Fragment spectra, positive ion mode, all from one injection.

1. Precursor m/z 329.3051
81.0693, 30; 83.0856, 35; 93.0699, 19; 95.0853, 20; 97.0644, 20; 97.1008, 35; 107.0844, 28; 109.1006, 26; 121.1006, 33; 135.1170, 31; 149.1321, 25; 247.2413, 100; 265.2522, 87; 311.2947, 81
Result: Level 3: related to FA 18:1 ethyl ester, with +H2O (+18.0106 Da). That gives C20H41O3+. Reads as water added: a hydrated form, or a less dehydrated ion of the same compound. The link is tentative. Elutes at 376 s.
Peak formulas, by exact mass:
81.0693 = C6H9+
83.0856 = C6H11+
93.0699 = C7H9+
95.0853 = C7H11+
97.0644 = C6H9O+
97.1008 = C7H13+
107.0844 = C8H11+
109.1006 = C8H13+
121.1006 = C9H13+
135.1170 = C10H15+
149.1321 = C11H17+
247.2413 = C18H31+
265.2522 = C18H33O+
311.2947 = C20H39O2+

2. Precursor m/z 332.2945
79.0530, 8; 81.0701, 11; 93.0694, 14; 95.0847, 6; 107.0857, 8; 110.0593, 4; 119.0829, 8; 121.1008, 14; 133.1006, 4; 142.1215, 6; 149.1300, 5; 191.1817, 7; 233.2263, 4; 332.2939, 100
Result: The ion is C22H38NO+. Elutes at 365 s.
Peak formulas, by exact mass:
81.0701 = C6H9+
93.0694 = C7H9+
95.0847 = C7H11+
107.0857 = C8H11+
110.0593 = C6H8NO+
121.1008 = C9H13+
133.1006 = C10H13+
142.1215 = C8H16NO+
233.2263 = C17H29+
332.2939 = precursor

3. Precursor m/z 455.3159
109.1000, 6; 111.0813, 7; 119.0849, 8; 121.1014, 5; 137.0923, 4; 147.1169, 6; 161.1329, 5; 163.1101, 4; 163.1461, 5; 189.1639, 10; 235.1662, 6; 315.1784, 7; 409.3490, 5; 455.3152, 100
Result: The ion is C29H43O4+. Elutes at 276 s.
Peak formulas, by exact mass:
109.1000 = C8H13+
119.0849 = C9H11+
121.1014 = C9H13+
147.1169 = C11H15+
161.1329 = C12H17+
189.1639 = C14H21+
455.3152 = precursor

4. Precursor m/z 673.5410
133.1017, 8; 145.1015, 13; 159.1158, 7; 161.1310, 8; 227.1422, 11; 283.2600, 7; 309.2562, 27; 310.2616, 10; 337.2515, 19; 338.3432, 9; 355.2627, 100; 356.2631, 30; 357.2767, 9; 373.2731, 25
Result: Ion C42H73O6+, likely [M+H]+ of C42H72O6; structure open. Class: Steroids and steroid derivatives. Elutes at 438 s.
Peak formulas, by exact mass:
133.1017 = C10H13+
145.1015 = C11H13+
159.1158 = C12H15+
161.1310 = C12H17+
227.1422 = C16H19O+
309.2562 = C23H33+
337.2515 = C24H33O+
355.2627 = C24H35O2+
357.2767 = C24H37O2+
373.2731 = C24H37O3+
Structure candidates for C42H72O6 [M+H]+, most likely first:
0.09 CCCCCCC(O)CCCCCCCCCCC(=O)OC1CCC2(C)C(CCC3C2CC(=O)C2(C)C(C(C)CCC(=O)O)CCC32)C1 (in silico)
0.07 CCCCCCCCC=CCCCCCCCC(=O)OC1CCC2(C)C(C1)CC(O)C1C2CC(O)C2(C)C(C(C)CCC(=O)O)CCC12
0.84 other

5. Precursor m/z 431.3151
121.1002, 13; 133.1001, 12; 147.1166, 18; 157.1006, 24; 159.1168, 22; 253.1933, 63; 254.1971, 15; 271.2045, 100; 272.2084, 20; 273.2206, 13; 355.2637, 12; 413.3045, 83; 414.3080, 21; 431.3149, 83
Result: The ion is C27H43O4+. Class: Steroids and steroid derivatives. Elutes at 268 s.
Peak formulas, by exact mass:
121.1002 = C9H13+
133.1001 = C10H13+
147.1166 = C11H15+
157.1006 = C12H13+
159.1168 = C12H15+
253.1933 = C19H25+
271.2045 = C19H27O+
273.2206 = C19H29O+
413.3045 = C27H41O3+
431.3149 = precursor

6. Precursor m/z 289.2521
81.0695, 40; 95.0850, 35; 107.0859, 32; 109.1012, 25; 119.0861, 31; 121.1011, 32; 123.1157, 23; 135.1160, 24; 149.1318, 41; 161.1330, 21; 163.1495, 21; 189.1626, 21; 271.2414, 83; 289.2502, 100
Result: The ion is C20H33O+. Elutes at 264 s.
Peak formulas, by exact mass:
81.0695 = C6H9+
95.0850 = C7H11+
107.0859 = C8H11+
109.1012 = C8H13+
119.0861 = C9H11+
121.1011 = C9H13+
123.1157 = C9H15+
135.1160 = C10H15+
149.1318 = C11H17+
161.1330 = C12H17+
189.1626 = C14H21+
271.2414 = C20H31+
289.2502 = precursor

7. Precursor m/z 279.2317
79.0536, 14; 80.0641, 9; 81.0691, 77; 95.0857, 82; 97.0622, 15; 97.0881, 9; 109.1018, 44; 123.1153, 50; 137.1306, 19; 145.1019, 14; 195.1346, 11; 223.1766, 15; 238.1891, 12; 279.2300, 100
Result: The ion is C18H31O2+. Elutes at 336 s.
Peak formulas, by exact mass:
79.0536 = C6H7+
81.0691 = C6H9+
95.0857 = C7H11+
109.1018 = C8H13+
279.2300 = precursor

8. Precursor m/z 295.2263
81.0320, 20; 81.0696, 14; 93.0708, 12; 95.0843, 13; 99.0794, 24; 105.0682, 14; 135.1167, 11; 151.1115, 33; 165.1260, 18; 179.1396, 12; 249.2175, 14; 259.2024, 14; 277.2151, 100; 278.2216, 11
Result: The ion is C18H31O3+. Elutes at 272 s.
Peak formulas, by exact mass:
81.0696 = C6H9+
95.0843 = C7H11+
99.0794 = C6H11O+
135.1167 = C10H15+
151.1115 = C10H15O+
165.1260 = C11H17O+
277.2151 = C18H29O2+

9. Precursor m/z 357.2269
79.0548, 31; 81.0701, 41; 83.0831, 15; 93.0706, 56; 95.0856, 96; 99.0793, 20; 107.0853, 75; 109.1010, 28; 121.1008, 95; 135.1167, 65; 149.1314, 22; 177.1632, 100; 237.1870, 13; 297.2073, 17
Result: Ion C19H33O6+, likely [M+H]+ of C19H32O6; structure open. Elutes at 230 s.
Peak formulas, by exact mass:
79.0548 = C6H7+
81.0701 = C6H9+
93.0706 = C7H9+
95.0856 = C7H11+
99.0793 = C6H11O+
107.0853 = C8H11+
109.1010 = C8H13+
121.1008 = C9H13+
135.1167 = C10H15+
149.1314 = C11H17+
177.1632 = C13H21+

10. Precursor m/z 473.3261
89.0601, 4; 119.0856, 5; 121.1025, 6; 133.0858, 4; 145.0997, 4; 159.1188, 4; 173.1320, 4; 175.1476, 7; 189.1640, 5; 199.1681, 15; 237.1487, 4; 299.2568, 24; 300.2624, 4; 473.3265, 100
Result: The ion is C29H45O5+. Elutes at 217 s.
Peak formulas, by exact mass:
119.0856 = C9H11+
173.1320 = C13H17+
175.1476 = C13H19+
189.1640 = C14H21+
199.1681 = C12H23O2+
237.1487 = C14H21O3+
299.2568 = C18H35O3+
473.3265 = precursor

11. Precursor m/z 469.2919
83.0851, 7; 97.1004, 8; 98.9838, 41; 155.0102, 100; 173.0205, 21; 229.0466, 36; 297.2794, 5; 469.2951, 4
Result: [M+H]+ of LPG O-16:1, C22H45O8P. Elutes at 240 s.
Peak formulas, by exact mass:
83.0851 = C6H11+
97.1004 = C7H13+
98.9838 = H4O4P+
155.0102 = C3H8O5P+
173.0205 = C3H10O6P+
229.0466 = C6H14O7P+
469.2951 = precursor

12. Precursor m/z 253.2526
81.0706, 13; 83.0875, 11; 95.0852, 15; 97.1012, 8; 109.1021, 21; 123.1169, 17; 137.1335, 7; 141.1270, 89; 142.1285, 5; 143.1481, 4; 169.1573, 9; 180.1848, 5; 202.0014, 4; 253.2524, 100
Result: The ion is C17H33O+. Possibly formed in the source. Elutes at 306 s.
Peak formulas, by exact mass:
81.0706 = C6H9+
95.0852 = C7H11+
97.1012 = C7H13+
123.1169 = C9H15+
141.1270 = C9H17O+
169.1573 = C11H21O+
253.2524 = precursor

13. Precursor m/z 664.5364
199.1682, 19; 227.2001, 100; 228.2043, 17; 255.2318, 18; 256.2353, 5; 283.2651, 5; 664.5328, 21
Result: Ion C36H74NO9+, likely [M+NH4]+ of C36H70O9; structure open. Elutes at 460 s.
Peak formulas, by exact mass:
199.1682 = C12H23O2+
227.2001 = C14H27O2+
255.2318 = C16H31O2+
664.5328 = precursor
Structure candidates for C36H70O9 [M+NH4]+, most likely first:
0.30 CCCCCCCCCCCC(=O)OCCOCCOCCOCCOCCOCCOC(=O)CCCCCCCCCCC
0.70 other

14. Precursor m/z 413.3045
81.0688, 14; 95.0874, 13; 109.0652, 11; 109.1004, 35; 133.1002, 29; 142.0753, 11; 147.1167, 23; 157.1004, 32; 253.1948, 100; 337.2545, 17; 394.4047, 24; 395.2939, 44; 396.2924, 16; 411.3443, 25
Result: The ion is C27H41O3+. Class: Steroids and steroid derivatives. Elutes at 413 s.
Peak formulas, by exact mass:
81.0688 = C6H9+
109.0652 = C7H9O+
109.1004 = C8H13+
133.1002 = C10H13+
147.1167 = C11H15+
157.1004 = C12H13+
253.1948 = C19H25+
395.2939 = C27H39O2+

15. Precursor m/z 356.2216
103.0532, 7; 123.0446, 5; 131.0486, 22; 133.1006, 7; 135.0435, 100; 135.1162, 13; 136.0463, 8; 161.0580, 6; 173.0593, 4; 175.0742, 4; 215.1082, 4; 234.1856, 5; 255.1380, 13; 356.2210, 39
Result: The ion is C22H30NO3+. Class: Benzodioxoles. Elutes at 292 s.
Peak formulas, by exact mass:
103.0532 = C8H7+
123.0446 = C7H7O2+
131.0486 = C9H7O+
133.1006 = C10H13+
135.0435 = C8H7O2+
135.1162 = C10H15+
173.0593 = C11H9O2+
175.0742 = C11H11O2+
255.1380 = C17H19O2+
356.2210 = precursor

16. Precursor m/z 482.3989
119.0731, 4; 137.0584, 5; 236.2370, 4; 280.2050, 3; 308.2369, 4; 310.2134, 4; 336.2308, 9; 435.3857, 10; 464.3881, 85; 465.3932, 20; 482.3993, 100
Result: The ion is C32H52NO2+. Another ion of the same compound would help confirm this. Elutes at 444 s.
Peak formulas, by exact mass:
137.0584 = C8H9O2+
236.2370 = C16H30N+
280.2050 = C20H26N+
308.2369 = C22H30N+
435.3857 = C31H49N+•
464.3881 = C32H50NO+
482.3993 = precursor

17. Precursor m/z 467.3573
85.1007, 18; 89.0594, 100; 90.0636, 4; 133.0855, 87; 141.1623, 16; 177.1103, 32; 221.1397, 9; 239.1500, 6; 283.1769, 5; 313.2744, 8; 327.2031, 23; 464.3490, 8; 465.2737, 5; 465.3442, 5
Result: The ion is C24H51O8+. Another ion of the same compound would help confirm this. Elutes at 232 s.
Peak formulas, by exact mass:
85.1007 = C6H13+
89.0594 = C4H9O2+
133.0855 = C6H13O3+

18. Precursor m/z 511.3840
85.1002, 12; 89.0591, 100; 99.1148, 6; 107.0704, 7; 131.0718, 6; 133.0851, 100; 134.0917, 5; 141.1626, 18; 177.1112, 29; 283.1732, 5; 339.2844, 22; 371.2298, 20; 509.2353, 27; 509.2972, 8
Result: Ion C26H55O9+, likely [M+H]+ of C26H54O9; structure open. Class: Organooxygen compounds. Elutes at 231 s.
Peak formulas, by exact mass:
85.1002 = C6H13+
89.0591 = C4H9O2+
107.0704 = C4H11O3+
133.0851 = C6H13O3+
141.1626 = C10H21+
177.1112 = C8H17O4+
283.1732 = C12H27O7+
Structure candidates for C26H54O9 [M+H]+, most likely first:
0.30 CCCCCCCCCCOCCOCCOCCOCCOCCOCCOCCOCCO
0.04 CC(C)CCCCCCCOCCOCCOCCOCCOCCOCCOCCOCCO
0.04 CCCCCC(CCC)COCCOCCOCCOCCOCCOCCOCCOCCO
0.62 other

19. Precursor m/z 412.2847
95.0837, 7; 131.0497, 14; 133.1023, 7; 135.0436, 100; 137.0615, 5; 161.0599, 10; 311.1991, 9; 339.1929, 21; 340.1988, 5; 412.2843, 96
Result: The ion is C26H38NO3+. Class: Benzodioxoles. Elutes at 367 s.
Peak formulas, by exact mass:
131.0497 = C9H7O+
135.0436 = C8H7O2+
161.0599 = C10H9O2+
311.1991 = C21H27O2+
412.2843 = precursor

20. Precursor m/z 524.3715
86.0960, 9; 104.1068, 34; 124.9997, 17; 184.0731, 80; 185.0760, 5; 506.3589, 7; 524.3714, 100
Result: Level 3: LPC 18:0 | C26H54NO7P | [M+H]+. Elutes at 299 s.
Peak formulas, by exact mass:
86.0960 = C5H12N+
104.1068 = C5H14NO+
124.9997 = C2H6O4P+
184.0731 = C5H15NO4P+
506.3589 = C26H53NO6P+
524.3714 = precursor

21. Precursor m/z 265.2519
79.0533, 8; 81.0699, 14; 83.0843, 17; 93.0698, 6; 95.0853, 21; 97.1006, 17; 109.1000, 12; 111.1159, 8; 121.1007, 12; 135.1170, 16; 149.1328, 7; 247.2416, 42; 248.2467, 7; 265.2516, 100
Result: The ion is C18H33O+. Class: Fatty Acyls. Elutes at 296 s.
Peak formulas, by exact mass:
79.0533 = C6H7+
81.0699 = C6H9+
83.0843 = C6H11+
93.0698 = C7H9+
95.0853 = C7H11+
97.1006 = C7H13+
109.1000 = C8H13+
111.1159 = C8H15+
121.1007 = C9H13+
135.1170 = C10H15+
149.1328 = C11H17+
247.2416 = C18H31+
265.2516 = precursor

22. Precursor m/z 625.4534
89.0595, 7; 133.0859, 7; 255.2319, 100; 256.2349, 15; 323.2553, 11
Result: The ion is C32H65O11+. Class: Fatty Acyls. Elutes at 294 s.
Peak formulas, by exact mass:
89.0595 = C4H9O2+
133.0859 = C6H13O3+
255.2319 = C16H31O2+

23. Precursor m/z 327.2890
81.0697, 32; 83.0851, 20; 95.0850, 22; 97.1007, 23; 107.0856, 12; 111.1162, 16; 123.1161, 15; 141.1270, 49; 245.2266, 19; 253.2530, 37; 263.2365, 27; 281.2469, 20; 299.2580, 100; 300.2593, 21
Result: Ion C20H39O3+, likely [M+H]+ of C20H38O3; structure open. Elutes at 386 s.
Peak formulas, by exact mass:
81.0697 = C6H9+
83.0851 = C6H11+
95.0850 = C7H11+
97.1007 = C7H13+
107.0856 = C8H11+
111.1162 = C8H15+
123.1161 = C9H15+
141.1270 = C9H17O+
245.2266 = C18H29+
263.2365 = C18H31O+
281.2469 = C18H33O2+
299.2580 = C18H35O3+
Structure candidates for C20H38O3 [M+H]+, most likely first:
0.25 ethyl 10-oxooctadecanoate, CCCCCCCCC(=O)CCCCCCCCC(=O)OCC
0.75 other

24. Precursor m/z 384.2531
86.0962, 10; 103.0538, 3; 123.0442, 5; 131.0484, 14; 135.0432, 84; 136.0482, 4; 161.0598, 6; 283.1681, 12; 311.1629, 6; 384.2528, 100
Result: C24H33NO3, seen as [M+H]+. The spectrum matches guineensine, CC(C)CNC(=O)C=CC=CCCCCCCC=Cc1ccc2c(c1)OCO2 (MSI level 2). Branching and double-bond position are not determined by this spectrum. Compound class: Organoheterocyclic compounds / Benzodioxoles. Elutes at 328 s.
Peak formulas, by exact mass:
86.0962 = C5H12N+
103.0538 = C8H7+
123.0442 = C7H7O2+
131.0484 = C9H7O+
135.0432 = C8H7O2+
161.0598 = C10H9O2+
283.1681 = C19H23O2+
311.1629 = C20H23O3+
384.2528 = precursor

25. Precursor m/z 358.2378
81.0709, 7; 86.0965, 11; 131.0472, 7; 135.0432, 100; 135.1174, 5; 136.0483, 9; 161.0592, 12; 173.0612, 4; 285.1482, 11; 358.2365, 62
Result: Ion C22H32NO3+, likely [M+H]+ of C22H31NO3; structure open. Class: Benzodioxoles. Elutes at 301 s.
Peak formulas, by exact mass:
86.0965 = C5H12N+
135.0432 = C8H7O2+
161.0592 = C10H9O2+
285.1482 = C18H21O3+
358.2365 = precursor
Structure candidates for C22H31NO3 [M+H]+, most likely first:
0.44 CC(C)CNC(=O)C=CCCCCCCC=Cc1ccc2c(c1)OCO2
0.03 11-(1,3-benzodioxol-5-yl)-N-butan-2-ylundeca-2,10-dienamide, CCC(C)NC(=O)C=CCCCCCCC=Cc1ccc2c(c1)OCO2
0.53 other

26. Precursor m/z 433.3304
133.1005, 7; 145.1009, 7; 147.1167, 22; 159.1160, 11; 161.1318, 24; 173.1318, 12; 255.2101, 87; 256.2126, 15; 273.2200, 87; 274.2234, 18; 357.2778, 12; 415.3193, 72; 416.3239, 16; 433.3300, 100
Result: The ion is C27H45O4+. Elutes at 275 s.
Peak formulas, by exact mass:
133.1005 = C10H13+
145.1009 = C11H13+
147.1167 = C11H15+
159.1160 = C12H15+
161.1318 = C12H17+
173.1318 = C13H17+
255.2101 = C19H27+
273.2200 = C19H29O+
357.2778 = C24H37O2+
415.3193 = C27H43O3+
433.3300 = precursor

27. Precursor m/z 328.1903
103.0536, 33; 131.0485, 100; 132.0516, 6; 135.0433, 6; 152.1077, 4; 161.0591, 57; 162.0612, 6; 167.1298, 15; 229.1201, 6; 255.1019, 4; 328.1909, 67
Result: The ion is C20H26NO3+. Class: Benzodioxoles. Elutes at 258 s.
Peak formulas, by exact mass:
103.0536 = C8H7+
131.0485 = C9H7O+
135.0433 = C8H7O2+
161.0591 = C10H9O2+
328.1909 = precursor

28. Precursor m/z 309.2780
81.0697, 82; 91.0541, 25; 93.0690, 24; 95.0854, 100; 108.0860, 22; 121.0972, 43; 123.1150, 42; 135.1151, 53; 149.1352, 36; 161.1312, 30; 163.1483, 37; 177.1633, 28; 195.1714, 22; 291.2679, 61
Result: The ion is C20H37O2+. Elutes at 276 s.
Peak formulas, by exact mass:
81.0697 = C6H9+
91.0541 = C7H7+
93.0690 = C7H9+
95.0854 = C7H11+
161.1312 = C12H17+
163.1483 = C12H19+
177.1633 = C13H21+
291.2679 = C20H35O+

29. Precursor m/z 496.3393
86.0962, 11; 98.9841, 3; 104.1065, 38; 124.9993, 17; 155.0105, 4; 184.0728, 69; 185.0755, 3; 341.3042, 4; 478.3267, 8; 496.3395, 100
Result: lysophosphatidylcholine; LPC 16:0; C24H50NO7P; [M+H]+. Elutes at 261 s.
Peak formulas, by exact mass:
86.0962 = C5H12N+
98.9841 = H4O4P+
104.1065 = C5H14NO+
124.9993 = C2H6O4P+
155.0105 = C3H8O5P+
184.0728 = C5H15NO4P+
341.3042 = C21H41O3+
478.3267 = C24H49NO6P+
496.3395 = precursor

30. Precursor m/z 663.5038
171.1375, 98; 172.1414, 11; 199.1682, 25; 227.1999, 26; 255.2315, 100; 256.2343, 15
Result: The ion is C36H71O10+. Another ion of the same compound would help confirm this. Elutes at 419 s.
Peak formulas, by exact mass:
171.1375 = C10H19O2+
199.1682 = C12H23O2+
227.1999 = C14H27O2+
255.2315 = C16H31O2+

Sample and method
Organism or sample type: Homo sapiens
MS platform: maXis
Method: maXis QTOF LC-MS
Treatment: diet with more than 30 types of plants
Title: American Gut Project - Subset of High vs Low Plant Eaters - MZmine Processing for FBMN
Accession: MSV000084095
